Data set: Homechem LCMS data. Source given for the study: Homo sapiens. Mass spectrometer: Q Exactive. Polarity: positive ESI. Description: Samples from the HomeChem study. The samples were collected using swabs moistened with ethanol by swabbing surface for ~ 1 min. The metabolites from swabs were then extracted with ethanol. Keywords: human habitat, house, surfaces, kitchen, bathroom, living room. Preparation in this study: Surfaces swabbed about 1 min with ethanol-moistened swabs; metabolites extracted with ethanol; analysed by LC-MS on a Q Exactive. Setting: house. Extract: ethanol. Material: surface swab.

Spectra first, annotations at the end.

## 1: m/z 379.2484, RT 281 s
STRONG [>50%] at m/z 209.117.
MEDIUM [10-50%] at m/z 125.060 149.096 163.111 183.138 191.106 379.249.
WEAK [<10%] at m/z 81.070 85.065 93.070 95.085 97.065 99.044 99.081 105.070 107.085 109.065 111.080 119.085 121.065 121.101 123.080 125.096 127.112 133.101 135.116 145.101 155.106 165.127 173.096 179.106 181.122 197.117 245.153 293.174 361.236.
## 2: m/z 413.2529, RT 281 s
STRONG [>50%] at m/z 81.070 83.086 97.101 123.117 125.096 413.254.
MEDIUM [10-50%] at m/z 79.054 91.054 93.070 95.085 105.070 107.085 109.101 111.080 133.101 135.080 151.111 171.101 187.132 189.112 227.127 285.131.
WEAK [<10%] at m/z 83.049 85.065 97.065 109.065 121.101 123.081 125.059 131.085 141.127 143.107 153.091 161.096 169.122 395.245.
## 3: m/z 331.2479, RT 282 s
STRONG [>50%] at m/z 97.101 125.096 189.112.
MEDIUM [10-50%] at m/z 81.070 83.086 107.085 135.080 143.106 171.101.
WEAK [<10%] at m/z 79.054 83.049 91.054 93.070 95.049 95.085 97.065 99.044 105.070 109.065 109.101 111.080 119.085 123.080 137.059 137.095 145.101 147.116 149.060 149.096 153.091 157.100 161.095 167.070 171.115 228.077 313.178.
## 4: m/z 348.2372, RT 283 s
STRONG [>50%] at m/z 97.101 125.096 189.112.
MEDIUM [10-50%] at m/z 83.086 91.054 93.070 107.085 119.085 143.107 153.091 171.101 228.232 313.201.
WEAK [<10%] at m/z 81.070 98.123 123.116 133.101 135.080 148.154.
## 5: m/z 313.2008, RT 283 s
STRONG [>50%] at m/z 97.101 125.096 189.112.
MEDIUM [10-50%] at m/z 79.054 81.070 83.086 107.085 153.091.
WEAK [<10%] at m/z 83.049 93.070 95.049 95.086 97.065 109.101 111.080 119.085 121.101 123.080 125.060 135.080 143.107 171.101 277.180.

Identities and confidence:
1 (379.2484): Ion formula C22H35O5+; adduct and structure open.
Fragment ions: 379.249 precursor | 361.236 C22H33O4+ | 209.117 C12H17O3+ | 197.117 C11H17O3+ | 191.106 C12H15O2+ | 183.138 C11H19O2+ | 179.106 C11H15O2+ | 165.127 C11H17O+ | 163.111 C11H15O+ | 149.096 C10H13O+ | 145.101 C11H13+ | 135.116 C10H15+ | 127.112 C8H15O+ | 125.060 C7H9O2+ | 123.080 C8H11O+ | 121.101 C9H13+ | 119.085 C9H11+ | 111.080 C7H11O+ | 109.065 C7H9O+ | 107.085 C8H11+ | 99.081 C6H11O+ | 99.044 C5H7O2+ | 97.065 C6H9O+ | 95.085 C7H11+ | 93.070 C7H9+ | 81.070 C6H9+
2 (413.2529): Ion formula probably C22H37O7+. Confidence 0.64.
Fragment ions: 413.254 precursor | 227.127 C12H19O4+ | 189.112 C9H17O4+ | 187.132 C10H19O3+ | 171.101 C9H15O3+ | 169.122 C10H17O2+ | 161.096 C11H13O+ | 153.091 C9H13O2+ | 151.111 C10H15O+ | 143.107 C8H15O2+ | 141.127 C9H17O+ | 133.101 C10H13+ | 131.085 C10H11+ | 125.059 C7H9O2+ | 123.117 C9H15+ | 123.081 C8H11O+ | 121.101 C9H13+ | 111.080 C7H11O+ | 109.101 C8H13+ | 109.065 C7H9O+ | 107.085 C8H11+ | 105.070 C8H9+ | 97.101 C7H13+ | 97.065 C6H9O+ | 95.085 C7H11+ | 93.070 C7H9+ | 91.054 C7H7+ | 85.065 C5H9O+ | 83.086 C6H11+ | 83.049 C5H7O+ | 81.070 C6H9+ | 79.054 C6H7+
3 (331.2479): Ion formula probably C18H35O5+. Confidence 0.72.
Fragment ions: 189.112 C9H17O4+ | 171.101 C9H15O3+ | 167.070 C9H11O3+ | 161.095 C11H13O+ | 157.100 C12H13+ | 153.091 C9H13O2+ | 149.060 C9H9O2+ | 147.116 C11H15+ | 145.101 C11H13+ | 143.106 C8H15O2+ | 137.095 C9H13O+ | 137.059 C8H9O2+ | 123.080 C8H11O+ | 119.085 C9H11+ | 111.080 C7H11O+ | 109.101 C8H13+ | 109.065 C7H9O+ | 107.085 C8H11+ | 105.070 C8H9+ | 99.044 C5H7O2+ | 97.101 C7H13+ | 97.065 C6H9O+ | 95.085 C7H11+ | 95.049 C6H7O+ | 93.070 C7H9+ | 91.054 C7H7+ | 83.086 C6H11+ | 83.049 C5H7O+ | 81.070 C6H9+ | 79.054 C6H7+
4 (348.2372): Ion formula C17H34NO6+; adduct and structure open. Likely class: Fatty Acyls. Confidence 1.00.
Fragment ions: 313.201 C17H29O5+ | 228.232 C14H30NO+ | 189.112 C9H17O4+ | 171.101 C9H15O3+ | 153.091 C9H13O2+ | 143.107 C8H15O2+ | 133.101 C10H13+ | 123.116 C9H15+ | 119.085 C9H11+ | 107.085 C8H11+ | 97.101 C7H13+ | 93.070 C7H9+ | 91.054 C7H7+ | 83.086 C6H11+ | 81.070 C6H9+
5 (313.2008): Ion formula probably C17H29O5+. Confidence 0.88.
Fragment ions: 189.112 C9H17O4+ | 171.101 C9H15O3+ | 153.091 C9H13O2+ | 143.107 C8H15O2+ | 111.080 C7H11O+ | 107.085 C8H11+ | 97.101 C7H13+ | 95.086 C7H11+ | 93.070 C7H9+ | 83.086 C6H11+ | 81.070 C6H9+ | 79.054 C6H7+
